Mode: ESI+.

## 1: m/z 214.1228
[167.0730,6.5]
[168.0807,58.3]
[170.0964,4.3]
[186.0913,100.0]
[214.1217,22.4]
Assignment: Composition C14H16NO+; not identified further. Elutes at 124 s.
Assigned peaks: m/z 214.1217 precursor; m/z 186.0913 C12H12NO+ (loss of C2H4); m/z 170.0964 C12H12N+ (loss of C2H4O); m/z 168.0807 C12H10N+ (loss of C2H6O)

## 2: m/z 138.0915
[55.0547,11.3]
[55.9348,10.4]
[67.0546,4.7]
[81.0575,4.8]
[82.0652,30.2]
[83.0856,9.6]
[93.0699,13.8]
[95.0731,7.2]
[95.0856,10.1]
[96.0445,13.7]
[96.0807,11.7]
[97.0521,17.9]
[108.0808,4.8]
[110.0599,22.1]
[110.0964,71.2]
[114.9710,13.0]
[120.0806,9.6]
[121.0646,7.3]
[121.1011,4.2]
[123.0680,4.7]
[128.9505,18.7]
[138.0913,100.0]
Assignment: Composition C8H12NO+; not identified further. Elutes at 130 s.
Assigned peaks: m/z 138.0913 precursor; m/z 121.0646 C8H9O+ (loss of NH3); m/z 120.0806 C8H10N+ (loss of H2O); m/z 110.0964 C7H12N+ (loss of CO); m/z 110.0599 C6H8NO+ (loss of C2H4); m/z 108.0808 C7H10N+ (loss of CH2O); m/z 96.0807 C6H10N+ (loss of C2H2O); m/z 96.0445 C5H6NO+ (loss of C3H6); m/z 95.0856 C7H11+ (loss of HNCO); m/z 93.0699 C7H9+ (loss of CH3NO); m/z 83.0856 C6H11+ (loss of C2HNO); m/z 82.0652 C5H8N+ (loss of C3H4O); m/z 67.0546 C5H7+ (loss of C3H5NO); m/z 55.0547 C4H7+ (loss of C4H5NO)

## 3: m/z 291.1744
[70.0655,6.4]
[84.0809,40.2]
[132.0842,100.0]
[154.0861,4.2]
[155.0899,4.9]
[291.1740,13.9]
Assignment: C13H27N2O3S+; most likely C13H26N2O3S as [M+H]+. No structure assigned. Class: Carboxylic acids and derivatives. Elutes at 131 s.
Assigned peaks: m/z 291.1740 precursor; m/z 155.0899 C9H15S+; m/z 154.0861 C8H12NO2+; m/z 132.0842 C6H14NS+; m/z 84.0809 C5H10N+; m/z 70.0655 C4H8N+

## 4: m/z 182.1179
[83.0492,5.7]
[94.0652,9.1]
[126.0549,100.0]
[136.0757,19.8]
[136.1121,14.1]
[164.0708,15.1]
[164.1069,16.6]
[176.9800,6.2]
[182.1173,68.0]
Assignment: C10H16NO2+; most likely C10H15NO2 as [M+H]+. No structure assigned. Elutes at 138 s.
Assigned peaks: m/z 182.1173 precursor; m/z 164.1069 C10H14NO+ (loss of H2O); m/z 136.1121 C9H14N+ (loss of CH2O2); m/z 136.0757 C8H10NO+ (loss of C2H6O); m/z 126.0549 C6H8NO2+ (loss of C4H8); m/z 94.0652 C6H8N+ (loss of C4H8O2); m/z 83.0492 C5H7O+ (loss of C5H9NO)

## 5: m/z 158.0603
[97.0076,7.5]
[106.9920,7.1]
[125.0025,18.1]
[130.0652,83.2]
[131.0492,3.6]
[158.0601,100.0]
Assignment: Composition C10H8NO+; not identified further. Class: Indoles and derivatives. Elutes at 139 s.
Assigned peaks: m/z 158.0601 precursor; m/z 131.0492 C9H7O+ (loss of HCN); m/z 130.0652 C9H8N+ (loss of CO)

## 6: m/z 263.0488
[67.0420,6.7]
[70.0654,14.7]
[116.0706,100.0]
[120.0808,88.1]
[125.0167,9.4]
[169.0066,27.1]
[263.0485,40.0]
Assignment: Formula only (level 4): C12H10N2O3S, [M+H]+. Elutes at 141 s.
Assigned peaks: m/z 263.0485 precursor; m/z 169.0066 C6H5N2O2S+ (loss of C6H6O); m/z 125.0167 C5H5N2S+

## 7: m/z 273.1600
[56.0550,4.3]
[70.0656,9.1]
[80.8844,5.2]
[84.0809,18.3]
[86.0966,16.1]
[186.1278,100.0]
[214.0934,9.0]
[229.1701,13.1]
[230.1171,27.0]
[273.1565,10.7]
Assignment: Tentative composition C16H21N2O2+. Elutes at 143 s.
Assigned peaks: m/z 230.1171 C14H16NO2+ (loss of C2H5N); m/z 229.1701 C15H21N2+ (loss of CO2); m/z 186.1278 C13H16N+ (loss of C3H5NO2); m/z 86.0966 C5H12N+; m/z 84.0809 C5H10N+; m/z 70.0656 C4H8N+

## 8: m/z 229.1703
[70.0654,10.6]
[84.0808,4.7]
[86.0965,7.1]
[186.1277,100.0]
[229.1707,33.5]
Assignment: C15H21N2+; most likely C15H20N2 as [M+H]+. No structure assigned. Elutes at 144 s.
Candidates for C15H20N2 [M+H]+, with the chance of each: Vabicaserin, c1cc2c3c(c1)C1CCCC1CN3CCNC2 0.24; CN1CCC2=C(C1)C1=C3C(=CCC1)NCC3C2 0.08; none of these 0.68
Assigned peaks: m/z 229.1707 precursor; m/z 186.1277 C13H16N+ (loss of C2H5N); m/z 86.0965 C5H12N+; m/z 84.0808 C5H10N+; m/z 70.0654 C4H8N+

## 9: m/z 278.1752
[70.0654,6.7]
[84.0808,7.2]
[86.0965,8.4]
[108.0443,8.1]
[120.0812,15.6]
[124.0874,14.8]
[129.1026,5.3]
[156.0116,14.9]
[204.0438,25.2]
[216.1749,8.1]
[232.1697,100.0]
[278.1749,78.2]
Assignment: Composition C16H24NO3+; not identified further. Elutes at 145 s.
Assigned peaks: m/z 278.1749 precursor; m/z 232.1697 C15H22NO+ (loss of CH2O2); m/z 216.1749 C15H22N+ (loss of CH2O3); m/z 120.0812 C8H10N+; m/z 108.0443 C6H6NO+; m/z 86.0965 C5H12N+; m/z 84.0808 C5H10N+; m/z 70.0654 C4H8N+

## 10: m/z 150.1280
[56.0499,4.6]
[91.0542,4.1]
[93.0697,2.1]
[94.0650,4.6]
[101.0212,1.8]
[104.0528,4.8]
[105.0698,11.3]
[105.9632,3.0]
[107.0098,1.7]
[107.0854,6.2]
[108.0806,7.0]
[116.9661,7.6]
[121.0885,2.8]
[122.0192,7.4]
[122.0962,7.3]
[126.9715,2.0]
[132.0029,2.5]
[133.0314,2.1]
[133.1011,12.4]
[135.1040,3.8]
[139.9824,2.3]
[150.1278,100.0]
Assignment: Composition C10H16N+; not identified further. Class: Benzene and substituted derivatives. Elutes at 148 s.
Assigned peaks: m/z 150.1278 precursor; m/z 133.1011 C10H13+ (loss of NH3); m/z 122.0962 C8H12N+ (loss of C2H4); m/z 121.0885 C8H11N+•; m/z 108.0806 C7H10N+ (loss of C3H6); m/z 107.0854 C8H11+ (loss of C2H5N); m/z 105.0698 C8H9+ (loss of C2H7N); m/z 94.0650 C6H8N+ (loss of C4H8); m/z 93.0697 C7H9+ (loss of C3H7N); m/z 91.0542 C7H7+ (loss of C3H9N); m/z 56.0499 C3H6N+ (loss of C7H10)

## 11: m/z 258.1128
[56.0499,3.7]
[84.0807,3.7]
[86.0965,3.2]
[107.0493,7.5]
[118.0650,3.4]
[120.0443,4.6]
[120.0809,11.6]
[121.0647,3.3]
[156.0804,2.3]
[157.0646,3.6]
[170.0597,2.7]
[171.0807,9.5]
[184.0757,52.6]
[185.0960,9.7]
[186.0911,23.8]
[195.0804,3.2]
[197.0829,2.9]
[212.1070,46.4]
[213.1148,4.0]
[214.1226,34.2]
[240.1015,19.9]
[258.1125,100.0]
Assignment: Formula C15H15NO3 ([M+H]+), rings plus double bonds: 9. No structure assigned. Elutes at 149 s.
Assigned peaks: m/z 258.1125 precursor; m/z 240.1015 C15H14NO2+ (loss of H2O); m/z 214.1226 C14H16NO+ (loss of CO2); m/z 212.1070 C14H14NO+ (loss of CH2O2); m/z 195.0804 C14H11O+ (loss of CH5NO2); m/z 186.0911 C12H12NO+ (loss of C3H4O2); m/z 185.0960 C13H13O+ (loss of C2H3NO2); m/z 184.0757 C12H10NO+ (loss of C3H6O2); m/z 171.0807 C12H11O+ (loss of C3H5NO2); m/z 170.0597 C11H8NO+ (loss of C4H8O2); m/z 157.0646 C11H9O+; m/z 156.0804 C11H10N+; m/z 121.0647 C8H9O+; m/z 120.0809 C8H10N+; m/z 120.0443 C7H6NO+; m/z 118.0650 C8H8N+; m/z 107.0493 C7H7O+; m/z 84.0807 C5H10N+; m/z 56.0499 C3H6N+

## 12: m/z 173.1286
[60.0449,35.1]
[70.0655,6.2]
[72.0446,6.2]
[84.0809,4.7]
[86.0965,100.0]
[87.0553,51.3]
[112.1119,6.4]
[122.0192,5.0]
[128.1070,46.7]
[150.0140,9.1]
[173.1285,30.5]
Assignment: Composition C8H17N2O2+; not identified further. Class: Carboxylic acids and derivatives. Elutes at 151 s.
Assigned peaks: m/z 173.1285 precursor; m/z 128.1070 C7H14NO+ (loss of CH3NO); m/z 112.1119 C7H14N+ (loss of CH3NO2); m/z 87.0553 C3H7N2O+ (loss of C5H10O); m/z 86.0965 C5H12N+ (loss of C3H5NO2); m/z 84.0809 C5H10N+ (loss of C3H7NO2); m/z 72.0446 C3H6NO+; m/z 70.0655 C4H8N+; m/z 60.0449 C2H6NO+

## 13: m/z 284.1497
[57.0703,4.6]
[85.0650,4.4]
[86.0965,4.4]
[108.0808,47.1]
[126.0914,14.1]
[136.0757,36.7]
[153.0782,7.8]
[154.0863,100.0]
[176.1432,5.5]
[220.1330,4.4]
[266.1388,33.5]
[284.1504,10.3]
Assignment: Composition C14H22NO5+; not identified further. Elutes at 153 s.
Assigned peaks: m/z 284.1504 precursor; m/z 266.1388 C14H20NO4+ (loss of H2O); m/z 220.1330 C13H18NO2+ (loss of CH2O2 + H2O); m/z 176.1432 C12H18N+; m/z 154.0863 C8H12NO2+; m/z 136.0757 C8H10NO+; m/z 126.0914 C7H12NO+; m/z 108.0808 C7H10N+; m/z 86.0965 C5H12N+; m/z 85.0650 C5H9O+; m/z 57.0703 C4H9+

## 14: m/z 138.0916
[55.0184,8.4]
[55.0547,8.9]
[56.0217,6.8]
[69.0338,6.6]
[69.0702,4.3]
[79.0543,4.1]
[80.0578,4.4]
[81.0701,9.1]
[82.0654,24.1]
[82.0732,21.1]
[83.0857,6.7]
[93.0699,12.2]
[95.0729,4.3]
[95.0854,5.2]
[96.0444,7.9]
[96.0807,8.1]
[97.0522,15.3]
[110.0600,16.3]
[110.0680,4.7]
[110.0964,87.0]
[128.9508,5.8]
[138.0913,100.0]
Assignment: Composition C8H12NO+; not identified further. Elutes at 155 s.
Assigned peaks: m/z 138.0913 precursor; m/z 110.0964 C7H12N+ (loss of CO); m/z 110.0600 C6H8NO+ (loss of C2H4); m/z 96.0807 C6H10N+ (loss of C2H2O); m/z 96.0444 C5H6NO+ (loss of C3H6); m/z 95.0854 C7H11+ (loss of HNCO); m/z 93.0699 C7H9+ (loss of CH3NO); m/z 83.0857 C6H11+ (loss of C2HNO); m/z 82.0654 C5H8N+ (loss of C3H4O); m/z 81.0701 C6H9+ (loss of C2H3NO); m/z 79.0543 C6H7+ (loss of C2H5NO); m/z 69.0702 C5H9+ (loss of C3H3NO); m/z 69.0338 C4H5O+ (loss of C4H7N); m/z 55.0547 C4H7+ (loss of C4H5NO); m/z 55.0184 C3H3O+ (loss of C5H9N)

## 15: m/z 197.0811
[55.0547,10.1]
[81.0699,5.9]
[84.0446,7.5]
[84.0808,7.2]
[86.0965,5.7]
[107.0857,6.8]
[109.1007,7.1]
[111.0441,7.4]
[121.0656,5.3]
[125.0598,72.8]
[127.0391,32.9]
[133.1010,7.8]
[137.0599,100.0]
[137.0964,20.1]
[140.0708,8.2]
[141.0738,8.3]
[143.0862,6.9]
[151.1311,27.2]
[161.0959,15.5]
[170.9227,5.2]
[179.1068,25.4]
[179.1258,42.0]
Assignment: Composition C10H13O4+; not identified further. Elutes at 157 s.
Assigned peaks: m/z 137.0599 C8H9O2+ (loss of C2H4O2); m/z 127.0391 C6H7O3+ (loss of C4H6O); m/z 125.0598 C7H9O2+ (loss of C3H4O2); m/z 121.0656 C8H9O+ (loss of C2H4O3); m/z 111.0441 C6H7O2+ (loss of C4H6O2); m/z 109.1007 C8H13+ (loss of C2O4); m/z 107.0857 C8H11+ (loss of C2H2O4); m/z 81.0699 C6H9+; m/z 55.0547 C4H7+

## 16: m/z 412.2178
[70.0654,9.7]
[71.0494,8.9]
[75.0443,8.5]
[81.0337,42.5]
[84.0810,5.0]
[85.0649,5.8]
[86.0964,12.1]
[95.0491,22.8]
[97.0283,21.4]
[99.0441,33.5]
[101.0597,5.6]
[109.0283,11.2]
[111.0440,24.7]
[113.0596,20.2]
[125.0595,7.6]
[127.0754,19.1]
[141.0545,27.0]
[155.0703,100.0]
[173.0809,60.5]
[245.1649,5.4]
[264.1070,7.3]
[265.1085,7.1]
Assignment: Composition C17H34NO10+; not identified further. Elutes at 162 s.
Assigned peaks: m/z 264.1070 C10H18NO7+; m/z 173.0809 C8H13O4+; m/z 155.0703 C8H11O3+; m/z 141.0545 C7H9O3+; m/z 127.0754 C7H11O2+; m/z 125.0595 C7H9O2+; m/z 113.0596 C6H9O2+; m/z 111.0440 C6H7O2+; m/z 109.0283 C6H5O2+; m/z 101.0597 C5H9O2+; m/z 99.0441 C5H7O2+; m/z 97.0283 C5H5O2+; m/z 95.0491 C6H7O+; m/z 85.0649 C5H9O+; m/z 81.0337 C5H5O+; m/z 75.0443 C3H7O2+; m/z 71.0494 C4H7O+

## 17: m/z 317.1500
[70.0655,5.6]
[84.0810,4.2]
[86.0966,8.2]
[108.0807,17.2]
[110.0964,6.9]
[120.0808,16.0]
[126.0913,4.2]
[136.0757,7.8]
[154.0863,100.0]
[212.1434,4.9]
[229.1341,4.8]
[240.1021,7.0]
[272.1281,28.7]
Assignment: Formula C17H20N2O4 ([M+H]+), rings plus double bonds: 9. No structure assigned. Elutes at 168 s.
Assigned peaks: m/z 272.1281 C16H18NO3+ (loss of CH3NO); m/z 240.1021 C15H14NO2+ (loss of C2H7NO2); m/z 229.1341 C14H17N2O+ (loss of C3H4O3); m/z 212.1434 C15H18N+; m/z 154.0863 C8H12NO2+; m/z 136.0757 C8H10NO+; m/z 126.0913 C7H12NO+; m/z 120.0808 C8H10N+; m/z 110.0964 C7H12N+; m/z 108.0807 C7H10N+; m/z 86.0966 C5H12N+; m/z 84.0810 C5H10N+; m/z 70.0655 C4H8N+

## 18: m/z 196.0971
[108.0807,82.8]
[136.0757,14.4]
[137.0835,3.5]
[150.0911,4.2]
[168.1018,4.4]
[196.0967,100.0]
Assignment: Composition C10H14NO3+; not identified further. Elutes at 170 s.
Assigned peaks: m/z 196.0967 precursor; m/z 168.1018 C9H14NO2+ (loss of CO); m/z 150.0911 C9H12NO+ (loss of CH2O2); m/z 136.0757 C8H10NO+ (loss of C2H4O2); m/z 108.0807 C7H10N+ (loss of C3H4O3)

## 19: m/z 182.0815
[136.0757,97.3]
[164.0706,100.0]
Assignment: C9H12NO3+; most likely C9H11NO3 as [M+H]+. No structure assigned. Elutes at 171 s.
Candidates for C9H11NO3 [M+H]+, with the chance of each: Tyrosine, NC(Cc1ccc(O)cc1)C(=O)O 0.13; none of these 0.87
Assigned peaks: m/z 164.0706 C9H10NO2+ (loss of H2O); m/z 136.0757 C8H10NO+ (loss of CH2O2)

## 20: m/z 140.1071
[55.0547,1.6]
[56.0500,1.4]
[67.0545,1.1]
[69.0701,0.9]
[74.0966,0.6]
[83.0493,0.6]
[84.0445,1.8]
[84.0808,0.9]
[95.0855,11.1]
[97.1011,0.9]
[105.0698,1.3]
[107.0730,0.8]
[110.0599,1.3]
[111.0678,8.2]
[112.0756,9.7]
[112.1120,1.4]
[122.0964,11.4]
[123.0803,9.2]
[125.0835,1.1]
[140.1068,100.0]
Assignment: Composition C8H14NO+; not identified further. Elutes at 172 s.
Assigned peaks: m/z 140.1068 precursor; m/z 123.0803 C8H11O+ (loss of NH3); m/z 122.0964 C8H12N+ (loss of H2O); m/z 112.1120 C7H14N+ (loss of CO); m/z 112.0756 C6H10NO+ (loss of C2H4); m/z 110.0599 C6H8NO+ (loss of C2H6); m/z 105.0698 C8H9+ (loss of H2O + NH3); m/z 97.1011 C7H13+ (loss of HNCO); m/z 95.0855 C7H11+ (loss of CH3NO); m/z 84.0808 C5H10N+ (loss of C3H4O); m/z 84.0445 C4H6NO+ (loss of C4H8); m/z 83.0493 C5H7O+ (loss of C3H7N); m/z 74.0966 C4H12N+ (loss of C4H2O); m/z 69.0701 C5H9+ (loss of C3H5NO); m/z 67.0545 C5H7+ (loss of C3H7NO); m/z 56.0500 C3H6N+ (loss of C5H8O); m/z 55.0547 C4H7+ (loss of C4H7NO)

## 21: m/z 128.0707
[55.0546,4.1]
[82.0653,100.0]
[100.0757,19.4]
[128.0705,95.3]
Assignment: Composition C6H10NO2+; not identified further. Elutes at 174 s.
Assigned peaks: m/z 128.0705 precursor; m/z 100.0757 C5H10NO+ (loss of CO); m/z 82.0653 C5H8N+ (loss of CH2O2); m/z 55.0546 C4H7+ (loss of C2H3NO2)

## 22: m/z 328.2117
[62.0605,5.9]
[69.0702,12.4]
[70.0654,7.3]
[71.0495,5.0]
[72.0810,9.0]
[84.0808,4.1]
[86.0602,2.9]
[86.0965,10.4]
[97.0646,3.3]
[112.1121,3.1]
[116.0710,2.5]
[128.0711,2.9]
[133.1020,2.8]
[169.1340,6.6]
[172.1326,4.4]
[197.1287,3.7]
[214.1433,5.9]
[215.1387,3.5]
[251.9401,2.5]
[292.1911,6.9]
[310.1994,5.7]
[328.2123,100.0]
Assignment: Tentative composition C17H30NO5+. Elutes at 178 s.
Assigned peaks: m/z 328.2123 precursor; m/z 292.1911 C17H26NO3+ (loss of 2 H2O); m/z 214.1433 C11H20NO3+; m/z 172.1326 C9H18NO2+; m/z 133.1020 C10H13+; m/z 128.0711 C6H10NO2+; m/z 116.0710 C5H10NO2+; m/z 112.1121 C7H14N+; m/z 97.0646 C6H9O+; m/z 86.0965 C5H12N+; m/z 86.0602 C4H8NO+; m/z 84.0808 C5H10N+; m/z 72.0810 C4H10N+; m/z 71.0495 C4H7O+; m/z 70.0654 C4H8N+; m/z 69.0702 C5H9+; m/z 62.0605 C2H8NO+

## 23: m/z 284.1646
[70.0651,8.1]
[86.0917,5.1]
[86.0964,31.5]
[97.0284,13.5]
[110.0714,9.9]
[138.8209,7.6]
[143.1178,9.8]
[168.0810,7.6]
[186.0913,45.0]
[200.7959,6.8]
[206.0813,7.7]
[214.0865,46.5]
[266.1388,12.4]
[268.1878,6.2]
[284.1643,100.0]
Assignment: Composition C18H22NO2+; not identified further. Elutes at 180 s.
Assigned peaks: m/z 284.1643 precursor; m/z 214.0865 C13H12NO2+ (loss of C5H10); m/z 186.0913 C12H12NO+ (loss of C6H10O); m/z 168.0810 C12H10N+; m/z 97.0284 C5H5O2+; m/z 86.0964 C5H12N+; m/z 70.0651 C4H8N+

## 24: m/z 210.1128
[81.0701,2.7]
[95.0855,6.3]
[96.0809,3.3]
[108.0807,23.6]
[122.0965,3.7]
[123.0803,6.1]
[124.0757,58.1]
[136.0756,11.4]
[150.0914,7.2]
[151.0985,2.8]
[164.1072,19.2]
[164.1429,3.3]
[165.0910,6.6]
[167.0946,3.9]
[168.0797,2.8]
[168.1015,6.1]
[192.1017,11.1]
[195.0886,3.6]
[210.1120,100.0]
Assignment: C11H16NO3+; most likely C11H15NO3 as [M+H]+. No structure assigned. Elutes at 183 s.
Assigned peaks: m/z 210.1120 precursor; m/z 192.1017 C11H14NO2+ (loss of H2O); m/z 168.1015 C9H14NO2+ (loss of C2H2O); m/z 165.0910 C10H13O2+ (loss of CH3NO); m/z 164.1072 C10H14NO+ (loss of CH2O2); m/z 150.0914 C9H12NO+ (loss of C2H4O2); m/z 136.0756 C8H10NO+ (loss of C3H6O2); m/z 124.0757 C7H10NO+ (loss of C4H6O2); m/z 123.0803 C8H11O+ (loss of C3H5NO2); m/z 122.0965 C8H12N+ (loss of C3H4O3); m/z 108.0807 C7H10N+; m/z 96.0809 C6H10N+; m/z 95.0855 C7H11+; m/z 81.0701 C6H9+

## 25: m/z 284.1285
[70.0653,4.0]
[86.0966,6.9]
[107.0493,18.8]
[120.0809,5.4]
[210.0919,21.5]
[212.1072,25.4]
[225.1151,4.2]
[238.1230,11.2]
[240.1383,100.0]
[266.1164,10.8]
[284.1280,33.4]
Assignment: Composition C17H18NO3+; not identified further. Elutes at 187 s.
Assigned peaks: m/z 284.1280 precursor; m/z 240.1383 C16H18NO+ (loss of CO2); m/z 238.1230 C16H16NO+ (loss of CH2O2); m/z 212.1072 C14H14NO+ (loss of C3H4O2); m/z 210.0919 C14H12NO+ (loss of C3H6O2); m/z 120.0809 C8H10N+; m/z 107.0493 C7H7O+; m/z 86.0966 C5H12N+; m/z 70.0653 C4H8N+

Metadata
Source given for the study: environmental samples
MS platform: Q Exactive
Method: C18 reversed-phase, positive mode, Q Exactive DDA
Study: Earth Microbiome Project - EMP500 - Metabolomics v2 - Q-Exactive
